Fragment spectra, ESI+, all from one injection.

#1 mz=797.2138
71.0495[0.05] = C4H7O+; 85.0286[0.07] = C4H5O2+;
287.0547[0.19] = C15H11O6+; 299.0547[1.00] = C16H11O6+;
300.0602[0.03]; 311.0545[0.10] = C17H11O6+;
313.0698[0.06] = C17H13O6+; 323.0550[0.08] = C18H11O6+;
325.0710[0.05] = C18H13O6+; 327.0501[0.05] = C17H11O7+;
329.0656[0.39] = C17H13O7+; 339.0498[0.05] = C18H11O7+;
339.0876[0.05] = C19H15O6+; 341.0663[0.06] = C18H13O7+;
353.0655[0.03]; 367.0819[0.08] = C20H15O7+;
377.0660[0.04]; 395.0766[0.11] = C21H15O8+;
413.0874[0.59] = C21H17O9+; 615.1351[0.09] = C29H27O15+;
633.1462[0.06] = C29H29O16+; 651.1569[0.17] = C29H31O17+
-> C35H41O21+; most likely C35H40O21 as [M+H]+. No structure assigned. Class: Flavonoids. tR 533 s.

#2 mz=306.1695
81.0701[0.02]; 85.0286[0.27] = C4H5O2+;
93.0701[0.02]; 118.0651[0.06] = C8H8N+;
123.1168[0.02]; 132.0808[0.03];
133.0885[0.02]; 146.0964[0.03];
176.1436[0.86] = C12H18N+; 288.1596[0.07] = C17H22NO3+ (H2O lost);
306.1697[1.00] = C17H24NO4+ precursor
-> Ion formula C17H24NO4+; adduct and structure open. tR 531 s.

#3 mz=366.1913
87.0442[0.18] = C4H7O2+; 122.0602[0.02];
132.0808[0.04]; 136.0620[0.07];
146.0966[0.03]; 160.1123[0.03];
188.1436[0.27] = C13H18N+; 206.1542[0.07] = C13H20NO+;
216.1386[0.08] = C14H18NO+; 234.1491[0.05] = C14H20NO2+;
244.1333[0.64] = C15H18NO2+; 262.1438[1.00] = C15H20NO3+;
280.1542[0.26] = C15H22NO4+ (C4H6O2 lost); 297.0751[0.02];
325.0708[0.02]; 348.1779[0.11];
366.1914[0.63] = C19H28NO6+ precursor
-> Tentative composition C19H28NO6+. tR 530 s.

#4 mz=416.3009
72.0447[0.03]; 79.0546[0.02];
81.0701[0.05] = C6H9+; 93.0699[0.03];
98.0602[0.04] = C5H8NO+; 154.1229[0.03];
172.1335[0.05] = C9H18NO2+; 182.1544[0.03];
192.1384[0.03]; 210.1492[0.42] = C12H20NO2+;
228.1598[0.56] = C12H22NO3+; 246.1702[1.00] = C12H24NO4+;
252.1599[0.02]; 274.1650[0.03];
291.1953[0.05]; 398.2924[0.06] = C22H40NO5+ (H2O lost);
416.3023[0.09] = C22H42NO6+ precursor
-> C22H42NO6+; most likely C22H41NO6 as [M+H]+. No structure assigned. tR 530 s.

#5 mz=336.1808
81.0700[0.03] = C6H9+; 84.0810[0.06] = C5H10N+;
98.0603[0.02] = C5H8NO+; 106.0649[0.02] = C7H8N+;
109.1012[0.03] = C8H13+; 122.0601[0.02] = C7H8NO+;
132.0806[0.02] = C9H10N+; 134.0601[0.08] = C8H8NO+;
136.0397[0.02] = C7H6NO2+; 136.0618[0.07];
151.0996[0.02] = C9H13NO+•; 158.0965[0.03] = C11H12N+;
200.1435[0.08] = C14H18N+; 218.1544[0.03] = C14H20NO+;
246.1490[0.14] = C15H20NO2+ (C3H6O3 lost); 246.2205[0.02];
256.1334[0.20] = C16H18NO2+ (C2H8O3 lost); 274.1438[0.20] = C16H20NO3+ (C2H6O2 lost);
274.2164[0.11]; 292.1553[0.02] = C16H22NO4+ (C2H4O lost);
318.1707[0.23] = C18H24NO4+ (H2O lost); 336.1816[1.00] = C18H26NO5+ precursor
-> C18H26NO5+; most likely C18H25NO5 as [M+H]+. No structure assigned. tR 530 s.

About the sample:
Study organism: Solanum lycopersicum
Instrument: Q Exactive
Sample metadata: extract: methanol-water (1:1); method: Scherzo column, positive ESI, Q Exactive
Dataset: Tomato Endophyte Positive Mode
Accession: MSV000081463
